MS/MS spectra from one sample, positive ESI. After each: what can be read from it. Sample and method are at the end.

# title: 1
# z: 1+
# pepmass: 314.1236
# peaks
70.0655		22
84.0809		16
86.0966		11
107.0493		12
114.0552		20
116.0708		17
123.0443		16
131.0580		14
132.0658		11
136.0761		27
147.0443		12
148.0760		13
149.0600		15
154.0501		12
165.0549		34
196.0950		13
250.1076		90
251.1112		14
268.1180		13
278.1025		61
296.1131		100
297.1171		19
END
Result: Likely formula C14H19NO7 ([M+H]+, ion C14H20NO7+). Class: Carboxylic acids and derivatives. Retention 22 s.
Assigned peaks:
  m/z 70.0655 C4H8N+
  m/z 84.0809 C5H10N+
  m/z 86.0966 C5H12N+
  m/z 107.0493 C7H7O+
  m/z 114.0552 C5H8NO2+
  m/z 116.0708 C5H10NO2+
  m/z 123.0443 C7H7O2+
  m/z 132.0658 C5H10NO3+
  m/z 136.0761 C8H10NO+
  m/z 147.0443 C9H7O2+
  m/z 148.0760 C9H10NO+
  m/z 149.0600 C9H9O2+
  m/z 154.0501 C7H8NO3+
  m/z 165.0549 C9H9O3+
  m/z 250.1076 C13H16NO4+
  m/z 268.1180 C13H18NO5+
  m/z 278.1025 C14H16NO5+
  m/z 296.1131 C14H18NO6+
Candidates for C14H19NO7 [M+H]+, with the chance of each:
  O=C(O)C(Cc1ccc(O)cc1)NCC1(O)OCC(O)C1O (in silico), p=0.13
  O=C(O)C(Cc1ccc(O)cc1)NCC(=O)C(O)C(O)CO (in silico), p=0.06
  not listed, p=0.81

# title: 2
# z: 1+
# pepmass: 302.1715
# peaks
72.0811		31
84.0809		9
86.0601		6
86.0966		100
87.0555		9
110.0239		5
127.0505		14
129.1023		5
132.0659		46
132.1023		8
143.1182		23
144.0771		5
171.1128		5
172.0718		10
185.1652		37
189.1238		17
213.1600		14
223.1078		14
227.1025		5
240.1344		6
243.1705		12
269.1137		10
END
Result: Likely formula C13H23N3O5 ([M+H]+, ion C13H24N3O5+). Class: Carboxylic acids and derivatives. Retention 48 s.
Assigned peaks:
  m/z 72.0811 C4H10N+
  m/z 84.0809 C5H10N+
  m/z 86.0601 C4H8NO+
  m/z 86.0966 C5H12N+
  m/z 87.0555 C3H7N2O+
  m/z 110.0239 C5H4NO2+
  m/z 127.0505 C5H7N2O2+
  m/z 129.1023 C6H13N2O+
  m/z 132.0659 C5H10NO3+
  m/z 132.1023 C6H14NO2+
  m/z 143.1182 C7H15N2O+
  m/z 144.0771 C5H10N3O2+
  m/z 171.1128 C8H15N2O2+
  m/z 172.0718 C6H10N3O3+
  m/z 185.1652 C10H21N2O+
  m/z 189.1238 C8H17N2O3+
  m/z 213.1600 C11H21N2O2+
  m/z 223.1078 C11H15N2O3+
  m/z 227.1025 C10H15N2O4+
  m/z 240.1344 C11H18N3O3+
  m/z 243.1705 C12H23N2O3+
Candidates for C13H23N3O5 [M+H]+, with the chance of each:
  CCC(C)C(NC(=O)CN)C(=O)N1CC(O)CC1C(=O)O (in silico), p=0.15
  CC(C)CC(NC(=O)CN)C(=O)N1CC(O)CC1C(=O)O, p=0.13
  not listed, p=0.72

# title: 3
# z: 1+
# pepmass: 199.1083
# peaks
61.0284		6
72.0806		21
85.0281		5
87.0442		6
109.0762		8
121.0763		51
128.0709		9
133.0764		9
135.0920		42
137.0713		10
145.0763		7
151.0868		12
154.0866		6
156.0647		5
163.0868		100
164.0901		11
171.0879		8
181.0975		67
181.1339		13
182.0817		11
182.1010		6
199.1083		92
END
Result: Likely formula C9H14N2O3 ([M+H]+, ion C9H15N2O3+). Retention 29 s.
Assigned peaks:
  m/z 61.0284 C2H5O2+
  m/z 72.0806 C4H10N+
  m/z 85.0281 C4H5O2+
  m/z 87.0442 C4H7O2+
  m/z 109.0762 C6H9N2+
  m/z 121.0763 C7H9N2+
  m/z 128.0709 C6H10NO2+
  m/z 133.0764 C8H9N2+
  m/z 135.0920 C8H11N2+
  m/z 137.0713 C7H9N2O+
  m/z 145.0763 C9H9N2+
  m/z 151.0868 C8H11N2O+
  m/z 154.0866 C8H12NO2+
  m/z 163.0868 C9H11N2O+
  m/z 181.0975 C9H13N2O2+
  m/z 182.0817 C9H12NO3+
  m/z 199.1083 C9H15N2O3+ precursor
Candidates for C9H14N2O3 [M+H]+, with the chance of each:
  2-Methyl-3-(2',3',4'-trihydroxybutyl)pyrazine, Cc1nccnc1CC(O)C(O)CO, p=0.36
  4-(6-methylpyrazin-2-yl)butane-1,2,3-triol, Cc1cncc(CC(O)C(O)CO)n1, p=0.13
  not listed, p=0.51

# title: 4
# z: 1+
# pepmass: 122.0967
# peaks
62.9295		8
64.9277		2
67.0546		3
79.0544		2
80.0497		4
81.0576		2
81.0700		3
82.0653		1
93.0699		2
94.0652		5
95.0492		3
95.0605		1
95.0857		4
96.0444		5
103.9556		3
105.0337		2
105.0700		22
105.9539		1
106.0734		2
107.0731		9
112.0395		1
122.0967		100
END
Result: Likely formula C8H11N ([M+H]+, ion C8H12N+). Retention 47 s.
Assigned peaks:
  m/z 67.0546 C5H7+
  m/z 79.0544 C6H7+
  m/z 80.0497 C5H6N+
  m/z 81.0700 C6H9+
  m/z 82.0653 C5H8N+
  m/z 93.0699 C7H9+
  m/z 94.0652 C6H8N+
  m/z 95.0857 C7H11+
  m/z 105.0700 C8H9+
  m/z 107.0731 C7H9N+•
  m/z 122.0967 C8H12N+ precursor
Candidates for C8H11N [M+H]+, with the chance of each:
  2,3-Xylidine, Cc1cccc(N)c1C, p=0.07
  2,6-Xylidine, Cc1cccc(C)c1N, p=0.05
  2,5-Xylidine, Cc1ccc(C)c(N)c1, p=0.05
  not listed, p=0.83

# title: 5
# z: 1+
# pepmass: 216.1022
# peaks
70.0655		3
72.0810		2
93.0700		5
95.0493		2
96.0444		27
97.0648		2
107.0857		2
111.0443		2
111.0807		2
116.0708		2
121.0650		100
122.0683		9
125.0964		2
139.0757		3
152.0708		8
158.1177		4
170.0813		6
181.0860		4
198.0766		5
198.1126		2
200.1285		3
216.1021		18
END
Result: Composition C13H14NO2+; not identified further. Retention 56 s.
Assigned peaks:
  m/z 93.0700 C7H9+
  m/z 96.0444 C5H6NO+
  m/z 121.0650 C8H9O+
  m/z 152.0708 C8H10NO2+
  m/z 216.1021 C13H14NO2+ precursor

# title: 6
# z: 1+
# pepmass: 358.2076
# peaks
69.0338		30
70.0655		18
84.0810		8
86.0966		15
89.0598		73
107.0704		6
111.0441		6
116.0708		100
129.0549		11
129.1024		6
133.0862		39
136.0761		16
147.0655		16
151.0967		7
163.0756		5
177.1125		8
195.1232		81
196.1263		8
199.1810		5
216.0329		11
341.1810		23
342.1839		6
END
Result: Ion formula probably C14H32NO9+. Retention 55 s.
Assigned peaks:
  m/z 69.0338 C4H5O+
  m/z 89.0598 C4H9O2+
  m/z 107.0704 C4H11O3+
  m/z 111.0441 C6H7O2+
  m/z 129.0549 C6H9O3+
  m/z 133.0862 C6H13O3+
  m/z 147.0655 C6H11O4+
  m/z 151.0967 C6H15O4+
  m/z 163.0756 C10H11O2+
  m/z 177.1125 C8H17O4+
  m/z 195.1232 C8H19O5+
  m/z 341.1810 C14H29O9+

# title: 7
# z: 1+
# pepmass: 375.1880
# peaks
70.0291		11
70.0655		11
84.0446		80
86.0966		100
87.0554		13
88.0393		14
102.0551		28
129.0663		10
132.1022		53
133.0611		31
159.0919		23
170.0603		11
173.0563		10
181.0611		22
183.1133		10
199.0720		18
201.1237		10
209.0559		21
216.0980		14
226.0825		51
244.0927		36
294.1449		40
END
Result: Likely formula C15H26N4O7 ([M+H]+, ion C15H27N4O7+). Class: Polypeptides. Retention 51 s.
Assigned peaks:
  m/z 70.0291 C3H4NO+
  m/z 70.0655 C4H8N+
  m/z 84.0446 C4H6NO+
  m/z 86.0966 C5H12N+
  m/z 87.0554 C3H7N2O+
  m/z 88.0393 C3H6NO2+
  m/z 102.0551 C4H8NO2+
  m/z 129.0663 C5H9N2O2+
  m/z 132.1022 C6H14NO2+
  m/z 133.0611 C4H9N2O3+
  m/z 159.0919 C10H11N2+
  m/z 170.0603 C11H8NO+
  m/z 173.0563 C6H9N2O4+
  m/z 181.0611 C8H9N2O3+
  m/z 183.1133 C9H15N2O2+
  m/z 199.0720 C8H11N2O4+
  m/z 201.1237 C9H17N2O3+
  m/z 216.0980 C8H14N3O4+
  m/z 226.0825 C9H12N3O4+
  m/z 244.0927 C9H14N3O5+
  m/z 294.1449 C14H20N3O4+

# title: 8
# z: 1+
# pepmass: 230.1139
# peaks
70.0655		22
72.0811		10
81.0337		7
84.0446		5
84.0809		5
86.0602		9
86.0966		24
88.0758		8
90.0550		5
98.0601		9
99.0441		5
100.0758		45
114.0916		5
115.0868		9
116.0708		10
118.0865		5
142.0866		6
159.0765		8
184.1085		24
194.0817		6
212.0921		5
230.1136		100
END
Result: Likely formula C9H15N3O4 ([M+H]+, ion C9H16N3O4+). Retention 24 s.
Assigned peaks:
  m/z 70.0655 C4H8N+
  m/z 72.0811 C4H10N+
  m/z 81.0337 C5H5O+
  m/z 84.0446 C4H6NO+
  m/z 84.0809 C5H10N+
  m/z 86.0602 C4H8NO+
  m/z 86.0966 C5H12N+
  m/z 88.0758 C4H10NO+
  m/z 90.0550 C3H8NO2+
  m/z 98.0601 C5H8NO+
  m/z 99.0441 C5H7O2+
  m/z 100.0758 C5H10NO+
  m/z 114.0916 C6H12NO+
  m/z 115.0868 C5H11N2O+
  m/z 116.0708 C5H10NO2+
  m/z 118.0865 C5H12NO2+
  m/z 142.0866 C7H12NO2+
  m/z 159.0765 C6H11N2O3+
  m/z 184.1085 C8H14N3O2+
  m/z 230.1136 C9H16N3O4+ precursor

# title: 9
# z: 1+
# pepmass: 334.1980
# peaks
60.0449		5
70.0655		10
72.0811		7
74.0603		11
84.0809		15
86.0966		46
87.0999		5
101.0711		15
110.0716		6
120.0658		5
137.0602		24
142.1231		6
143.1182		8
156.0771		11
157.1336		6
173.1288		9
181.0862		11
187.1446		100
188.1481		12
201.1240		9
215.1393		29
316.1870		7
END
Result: Likely formula C14H27N3O6 ([M+H]+, ion C14H28N3O6+). Retention 34 s.
Assigned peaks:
  m/z 60.0449 C2H6NO+
  m/z 70.0655 C4H8N+
  m/z 72.0811 C4H10N+
  m/z 74.0603 C3H8NO+
  m/z 84.0809 C5H10N+
  m/z 86.0966 C5H12N+
  m/z 101.0711 C4H9N2O+
  m/z 110.0716 C5H8N3+
  m/z 120.0658 C4H10NO3+
  m/z 137.0602 C8H9O2+
  m/z 142.1231 C8H16NO+
  m/z 143.1182 C7H15N2O+
  m/z 156.0771 C6H10N3O2+
  m/z 157.1336 C8H17N2O+
  m/z 173.1288 C8H17N2O2+
  m/z 181.0862 C10H13O3+
  m/z 187.1446 C9H19N2O2+
  m/z 201.1240 C9H17N2O3+
  m/z 215.1393 C10H19N2O3+
  m/z 316.1870 C14H26N3O5+
Candidates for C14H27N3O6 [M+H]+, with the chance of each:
  Thr-Leu-Thr, CC(C)CC(NC(=O)C(N)C(C)O)C(=O)NC(C(=O)O)C(C)O, p=0.18
  Thr-Ile-Thr, CCC(C)C(NC(=O)C(N)C(C)O)C(=O)NC(C(=O)O)C(C)O, p=0.11
  not listed, p=0.71

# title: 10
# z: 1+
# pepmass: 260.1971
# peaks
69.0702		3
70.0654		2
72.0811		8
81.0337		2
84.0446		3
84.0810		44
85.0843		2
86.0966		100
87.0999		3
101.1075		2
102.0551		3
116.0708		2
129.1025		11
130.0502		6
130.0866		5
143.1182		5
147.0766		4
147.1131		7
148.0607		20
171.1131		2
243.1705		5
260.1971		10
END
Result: Likely formula C12H25N3O3 ([M+H]+, ion C12H26N3O3+). Retention 23 s.
Assigned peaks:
  m/z 72.0811 C4H10N+
  m/z 84.0810 C5H10N+
  m/z 86.0966 C5H12N+
  m/z 129.1025 C6H13N2O+
  m/z 130.0502 C5H8NO3+
  m/z 130.0866 C6H12NO2+
  m/z 143.1182 C7H15N2O+
  m/z 147.0766 C5H11N2O3+
  m/z 147.1131 C6H15N2O2+
  m/z 243.1705 C12H23N2O3+
  m/z 260.1971 C12H26N3O3+ precursor
Candidates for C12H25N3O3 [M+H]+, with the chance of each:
  isoleucyl-lysine, CCC(C)C(N)C(=O)NC(CCCCN)C(=O)O, p=0.17
  leucyllysine, CC(C)CC(N)C(=O)NC(CCCCN)C(=O)O, p=0.10
  H-Lys-Leu-OH, CC(C)CC(NC(=O)C(N)CCCCN)C(=O)O, p=0.04
  Lysyl-Isoleucine, CCC(C)C(NC(=O)C(N)CCCCN)C(=O)O, p=0.04
  not listed, p=0.65

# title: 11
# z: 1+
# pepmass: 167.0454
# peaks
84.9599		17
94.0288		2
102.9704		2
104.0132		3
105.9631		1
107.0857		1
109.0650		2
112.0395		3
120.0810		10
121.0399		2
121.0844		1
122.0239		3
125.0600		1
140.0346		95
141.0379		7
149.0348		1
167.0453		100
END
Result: Likely formula C7H6N2O3 ([M+H]+, ion C7H7N2O3+). Retention 49 s.
Assigned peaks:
  m/z 140.0346 C6H6NO3+
  m/z 167.0453 C7H7N2O3+ precursor
Candidates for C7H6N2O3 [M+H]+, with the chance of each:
  6-carbamoylpyridine-2-carboxylic acid, NC(=O)c1cccc(C(=O)O)n1, p=0.12
  2-carbamoylpyridine-4-carboxylic acid, NC(=O)c1cc(C(=O)O)ccn1, p=0.08
  not listed, p=0.80

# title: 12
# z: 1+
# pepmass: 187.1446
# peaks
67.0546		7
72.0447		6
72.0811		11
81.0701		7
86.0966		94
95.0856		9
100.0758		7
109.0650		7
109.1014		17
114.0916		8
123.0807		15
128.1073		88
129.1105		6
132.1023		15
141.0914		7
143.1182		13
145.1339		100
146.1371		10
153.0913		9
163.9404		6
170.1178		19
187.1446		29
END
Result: Composition C9H19N2O2+; not identified further. Retention 47 s.
Assigned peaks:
  m/z 67.0546 C5H7+
  m/z 72.0447 C3H6NO+
  m/z 72.0811 C4H10N+
  m/z 81.0701 C6H9+
  m/z 86.0966 C5H12N+
  m/z 95.0856 C7H11+
  m/z 100.0758 C5H10NO+
  m/z 109.0650 C7H9O+
  m/z 109.1014 C8H13+
  m/z 114.0916 C6H12NO+
  m/z 123.0807 C8H11O+
  m/z 128.1073 C7H14NO+
  m/z 132.1023 C6H14NO2+
  m/z 141.0914 C8H13O2+
  m/z 143.1182 C7H15N2O+
  m/z 145.1339 C7H17N2O+
  m/z 170.1178 C9H16NO2+
  m/z 187.1446 C9H19N2O2+ precursor

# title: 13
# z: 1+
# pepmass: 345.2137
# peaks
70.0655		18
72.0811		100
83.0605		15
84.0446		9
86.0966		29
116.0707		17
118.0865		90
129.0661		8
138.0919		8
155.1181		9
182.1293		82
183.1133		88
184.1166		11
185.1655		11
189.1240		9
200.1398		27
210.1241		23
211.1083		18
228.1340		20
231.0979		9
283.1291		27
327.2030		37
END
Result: Likely formula C15H28N4O5 ([M+H]+, ion C15H29N4O5+). Retention 50 s.
Assigned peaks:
  m/z 70.0655 C4H8N+
  m/z 72.0811 C4H10N+
  m/z 83.0605 C4H7N2+
  m/z 84.0446 C4H6NO+
  m/z 86.0966 C5H12N+
  m/z 116.0707 C5H10NO2+
  m/z 118.0865 C5H12NO2+
  m/z 129.0661 C5H9N2O2+
  m/z 138.0919 C8H12NO+
  m/z 155.1181 C8H15N2O+
  m/z 182.1293 C9H16N3O+
  m/z 183.1133 C9H15N2O2+
  m/z 185.1655 C10H21N2O+
  m/z 189.1240 C8H17N2O3+
  m/z 200.1398 C9H18N3O2+
  m/z 210.1241 C10H16N3O2+
  m/z 211.1083 C10H15N2O3+
  m/z 228.1340 C10H18N3O3+
  m/z 231.0979 C9H15N2O5+
  m/z 327.2030 C15H27N4O4+
Candidates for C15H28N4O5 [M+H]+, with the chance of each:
  Gln-Val-Val, CC(C)C(NC(=O)C(NC(=O)C(N)CCC(N)=O)C(C)C)C(=O)O, p=0.24
  not listed, p=0.76

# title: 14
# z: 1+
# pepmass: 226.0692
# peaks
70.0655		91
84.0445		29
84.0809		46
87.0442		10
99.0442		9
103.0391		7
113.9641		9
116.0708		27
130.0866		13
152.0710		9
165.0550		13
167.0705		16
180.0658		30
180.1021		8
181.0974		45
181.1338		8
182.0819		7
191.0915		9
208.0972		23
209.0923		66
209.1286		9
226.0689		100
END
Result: Composition C8H13NNaO5+; not identified further. Another ion of the same compound would help confirm this. Retention 30 s.
Assigned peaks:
  m/z 70.0655 C4H8N+
  m/z 84.0445 C4H6NO+
  m/z 84.0809 C5H10N+
  m/z 87.0442 C4H7O2+
  m/z 99.0442 C5H7O2+
  m/z 103.0391 C4H7O3+
  m/z 116.0708 C5H10NO2+
  m/z 130.0866 C6H12NO2+
  m/z 152.0710 C8H10NO2+
  m/z 226.0689 C8H13NNaO5+ precursor

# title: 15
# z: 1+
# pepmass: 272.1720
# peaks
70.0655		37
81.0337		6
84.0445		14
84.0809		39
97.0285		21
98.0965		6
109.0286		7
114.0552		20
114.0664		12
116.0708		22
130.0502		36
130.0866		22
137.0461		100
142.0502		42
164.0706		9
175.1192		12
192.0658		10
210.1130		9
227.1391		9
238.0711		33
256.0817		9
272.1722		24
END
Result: Likely formula C11H21N5O3 ([M+H]+, ion C11H22N5O3+). Class: Carboxylic acids and derivatives. Retention 19 s.
Assigned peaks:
  m/z 70.0655 C4H8N+
  m/z 81.0337 C5H5O+
  m/z 84.0445 C4H6NO+
  m/z 84.0809 C5H10N+
  m/z 97.0285 C5H5O2+
  m/z 98.0965 C6H12N+
  m/z 109.0286 C6H5O2+
  m/z 114.0552 C5H8NO2+
  m/z 114.0664 C4H8N3O+
  m/z 116.0708 C5H10NO2+
  m/z 130.0502 C5H8NO3+
  m/z 130.0866 C6H12NO2+
  m/z 137.0461 C5H5N4O+
  m/z 142.0502 C6H8NO3+
  m/z 164.0706 C9H10NO2+
  m/z 175.1192 C6H15N4O2+
  m/z 272.1722 C11H22N5O3+ precursor

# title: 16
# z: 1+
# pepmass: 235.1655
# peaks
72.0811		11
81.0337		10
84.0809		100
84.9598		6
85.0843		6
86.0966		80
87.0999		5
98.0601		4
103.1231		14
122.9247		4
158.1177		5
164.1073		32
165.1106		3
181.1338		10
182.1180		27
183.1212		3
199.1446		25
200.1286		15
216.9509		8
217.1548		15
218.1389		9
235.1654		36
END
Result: Likely formula C10H22N2O4 ([M+H]+, ion C10H23N2O4+). Class: Organooxygen compounds. Retention 13 s.
Assigned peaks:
  m/z 72.0811 C4H10N+
  m/z 81.0337 C5H5O+
  m/z 84.0809 C5H10N+
  m/z 86.0966 C5H12N+
  m/z 103.1231 C5H15N2+
  m/z 158.1177 C8H16NO2+
  m/z 164.1073 C10H14NO+
  m/z 181.1338 C10H17N2O+
  m/z 182.1180 C10H16NO2+
  m/z 199.1446 C10H19N2O2+
  m/z 200.1286 C10H18NO3+
  m/z 217.1548 C10H21N2O3+
  m/z 218.1389 C10H20NO4+
  m/z 235.1654 C10H23N2O4+ precursor
Candidates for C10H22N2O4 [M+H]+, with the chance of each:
  1-(5-aminopentylamino)-3,4,5-trihydroxypentan-2-one, NCCCCCNCC(=O)C(O)C(O)CO, p=0.39
  NCCCCCNCC1OC(O)C(O)C1O (in silico), p=0.03
  not listed, p=0.58

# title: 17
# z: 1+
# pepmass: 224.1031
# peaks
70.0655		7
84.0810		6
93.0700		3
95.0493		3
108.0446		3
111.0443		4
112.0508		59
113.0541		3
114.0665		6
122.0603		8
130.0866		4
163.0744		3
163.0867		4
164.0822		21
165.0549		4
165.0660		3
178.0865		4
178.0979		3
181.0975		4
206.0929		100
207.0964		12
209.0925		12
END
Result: Likely formula C10H13N3O3 ([M+H]+, ion C10H14N3O3+). Retention 29 s.
Assigned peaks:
  m/z 70.0655 C4H8N+
  m/z 84.0810 C5H10N+
  m/z 112.0508 C4H6N3O+
  m/z 114.0665 C4H8N3O+
  m/z 122.0603 C7H8NO+
  m/z 164.0822 C8H10N3O+
  m/z 181.0975 C9H13N2O2+
  m/z 206.0929 C10H12N3O2+

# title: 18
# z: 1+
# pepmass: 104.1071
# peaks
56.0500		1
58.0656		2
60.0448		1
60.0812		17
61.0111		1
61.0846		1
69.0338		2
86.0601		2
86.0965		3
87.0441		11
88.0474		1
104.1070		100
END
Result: Composition C5H14NO+; not identified further. Class: Organonitrogen compounds. May be an in-source fragment. Retention 16 s.
Assigned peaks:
  m/z 56.0500 C3H6N+
  m/z 58.0656 C3H8N+
  m/z 60.0812 C3H10N+
  m/z 86.0965 C5H12N+
  m/z 104.1070 C5H14NO+ precursor

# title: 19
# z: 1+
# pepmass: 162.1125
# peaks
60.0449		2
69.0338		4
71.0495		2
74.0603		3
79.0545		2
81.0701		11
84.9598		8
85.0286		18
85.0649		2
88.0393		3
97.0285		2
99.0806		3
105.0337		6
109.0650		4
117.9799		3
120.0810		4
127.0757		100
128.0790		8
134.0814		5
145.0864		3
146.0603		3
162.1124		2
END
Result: Likely formula C7H12O3 ([M+NH4]+, ion C7H16NO3+). Retention 41 s.
Assigned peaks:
  m/z 81.0701 C6H9+
  m/z 85.0286 C4H5O2+
  m/z 109.0650 C7H9O+
  m/z 127.0757 C7H11O2+
  m/z 162.1124 C7H16NO3+ precursor

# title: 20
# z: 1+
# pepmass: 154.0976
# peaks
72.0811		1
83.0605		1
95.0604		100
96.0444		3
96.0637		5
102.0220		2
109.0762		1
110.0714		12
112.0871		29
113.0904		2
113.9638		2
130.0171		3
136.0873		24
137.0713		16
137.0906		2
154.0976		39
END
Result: N-Acetylhistamine, CC(=O)NCCc1c[nH]cn1; C7H11N3O, [M+H]+. No standard was run. Retention 18 s.
Assigned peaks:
  m/z 95.0604 C5H7N2+ (piece *CCc1c[nH]cn1)
  m/z 110.0714 C5H8N3+
  m/z 112.0871 C5H10N3+
  m/z 136.0873 C7H10N3+
  m/z 137.0713 C7H9N2O+
  m/z 154.0976 C7H12N3O+ precursor
Candidates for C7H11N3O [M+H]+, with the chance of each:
  N-Acetylhistamine, CC(=O)NCCc1c[nH]cn1, p=0.92
  not listed, p=0.08

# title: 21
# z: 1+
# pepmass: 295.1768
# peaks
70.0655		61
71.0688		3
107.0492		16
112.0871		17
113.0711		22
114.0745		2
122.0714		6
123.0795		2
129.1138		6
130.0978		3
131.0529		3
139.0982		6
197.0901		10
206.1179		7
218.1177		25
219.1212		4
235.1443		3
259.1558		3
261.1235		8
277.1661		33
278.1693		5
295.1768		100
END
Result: C14H23N4O3+ fits the precursor and fragments; [M+H]+ of C14H22N4O3. Structure not assigned. Retention 52 s.
Assigned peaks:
  m/z 70.0655 C4H8N+
  m/z 107.0492 C7H7O+
  m/z 112.0871 C5H10N3+
  m/z 113.0711 C5H9N2O+
  m/z 122.0714 C6H8N3+
  m/z 129.1138 C5H13N4+
  m/z 130.0978 C5H12N3O+
  m/z 139.0982 C6H11N4+
  m/z 206.1179 C12H16NO2+
  m/z 218.1177 C13H16NO2+
  m/z 235.1443 C13H19N2O2+
  m/z 259.1558 C14H19N4O+
  m/z 277.1661 C14H21N4O2+
  m/z 295.1768 C14H23N4O3+ precursor

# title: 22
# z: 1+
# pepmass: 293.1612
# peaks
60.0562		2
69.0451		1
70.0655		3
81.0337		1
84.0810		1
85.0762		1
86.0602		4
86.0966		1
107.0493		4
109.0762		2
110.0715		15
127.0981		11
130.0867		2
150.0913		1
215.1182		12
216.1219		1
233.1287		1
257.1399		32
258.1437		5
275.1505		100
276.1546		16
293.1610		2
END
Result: C14H21N4O3+ fits the precursor and fragments; [M+H]+ of C14H20N4O3. Structure not assigned. Retention 49 s.
Assigned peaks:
  m/z 110.0715 C5H8N3+
  m/z 127.0981 C5H11N4+
  m/z 215.1182 C13H15N2O+
  m/z 257.1399 C14H17N4O+
  m/z 275.1505 C14H19N4O2+
  m/z 293.1610 C14H21N4O3+ precursor

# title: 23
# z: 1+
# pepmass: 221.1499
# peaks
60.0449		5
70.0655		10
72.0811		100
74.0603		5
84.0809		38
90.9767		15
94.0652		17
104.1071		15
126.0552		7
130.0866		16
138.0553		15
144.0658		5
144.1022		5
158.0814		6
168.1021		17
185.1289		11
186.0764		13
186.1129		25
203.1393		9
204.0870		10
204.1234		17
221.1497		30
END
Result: Likely formula C9H20N2O4 ([M+H]+, ion C9H21N2O4+). Retention 14 s.
Assigned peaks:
  m/z 60.0449 C2H6NO+
  m/z 70.0655 C4H8N+
  m/z 72.0811 C4H10N+
  m/z 74.0603 C3H8NO+
  m/z 84.0809 C5H10N+
  m/z 94.0652 C6H8N+
  m/z 104.1071 C5H14NO+
  m/z 126.0552 C6H8NO2+
  m/z 130.0866 C6H12NO2+
  m/z 144.0658 C6H10NO3+
  m/z 144.1022 C7H14NO2+
  m/z 158.0814 C7H12NO3+
  m/z 168.1021 C9H14NO2+
  m/z 185.1289 C9H17N2O2+
  m/z 186.1129 C9H16NO3+
  m/z 203.1393 C9H19N2O3+
  m/z 204.1234 C9H18NO4+
  m/z 221.1497 C9H21N2O4+ precursor
Candidates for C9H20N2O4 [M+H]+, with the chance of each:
  NCCCCNCC(=O)C(O)C(O)CO (in silico), p=0.13
  NCCCCNCC1(O)OCC(O)C1O (in silico), p=0.03
  not listed, p=0.84

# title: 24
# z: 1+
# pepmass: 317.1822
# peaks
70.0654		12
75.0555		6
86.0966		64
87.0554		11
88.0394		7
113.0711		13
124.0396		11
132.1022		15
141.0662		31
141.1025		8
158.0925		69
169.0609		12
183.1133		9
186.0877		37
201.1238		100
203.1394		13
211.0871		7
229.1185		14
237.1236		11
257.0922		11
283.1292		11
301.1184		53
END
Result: Likely formula C13H24N4O5 ([M+H]+, ion C13H25N4O5+). Retention 43 s.
Assigned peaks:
  m/z 70.0654 C4H8N+
  m/z 75.0555 C2H7N2O+
  m/z 86.0966 C5H12N+
  m/z 87.0554 C3H7N2O+
  m/z 88.0394 C3H6NO2+
  m/z 113.0711 C5H9N2O+
  m/z 124.0396 C6H6NO2+
  m/z 132.1022 C6H14NO2+
  m/z 141.0662 C6H9N2O2+
  m/z 141.1025 C7H13N2O+
  m/z 158.0925 C6H12N3O2+
  m/z 169.0609 C7H9N2O3+
  m/z 183.1133 C9H15N2O2+
  m/z 186.0877 C7H12N3O3+
  m/z 201.1238 C9H17N2O3+
  m/z 203.1394 C9H19N2O3+
  m/z 229.1185 C10H17N2O4+
  m/z 237.1236 C12H17N2O3+

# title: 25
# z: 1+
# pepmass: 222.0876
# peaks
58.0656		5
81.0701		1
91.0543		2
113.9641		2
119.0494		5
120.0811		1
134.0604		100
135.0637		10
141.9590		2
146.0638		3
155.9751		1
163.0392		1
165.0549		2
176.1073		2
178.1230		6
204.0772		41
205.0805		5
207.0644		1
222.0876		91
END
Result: Composition C10H12N3O3+; not identified further. Retention 50 s.
Assigned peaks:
  m/z 58.0656 C3H8N+
  m/z 119.0494 C8H7O+
  m/z 134.0604 C8H8NO+
  m/z 204.0772 C10H10N3O2+
  m/z 222.0876 C10H12N3O3+ precursor
Candidates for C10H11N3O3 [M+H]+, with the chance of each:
  phorbatopsin B, NC1=NC(=O)C(C(O)c2ccc(O)cc2)N1, p=0.17
  CN1C(=Cc2ccc(CO)o2)C(=O)N=C1N (in silico), p=0.03
  not listed, p=0.80

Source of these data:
Organism: Homo sapiens
MS platform: Q Exactive
Study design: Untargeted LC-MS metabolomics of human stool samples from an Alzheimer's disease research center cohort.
Material: stool
Study: U19 Stanford ADRC Samples
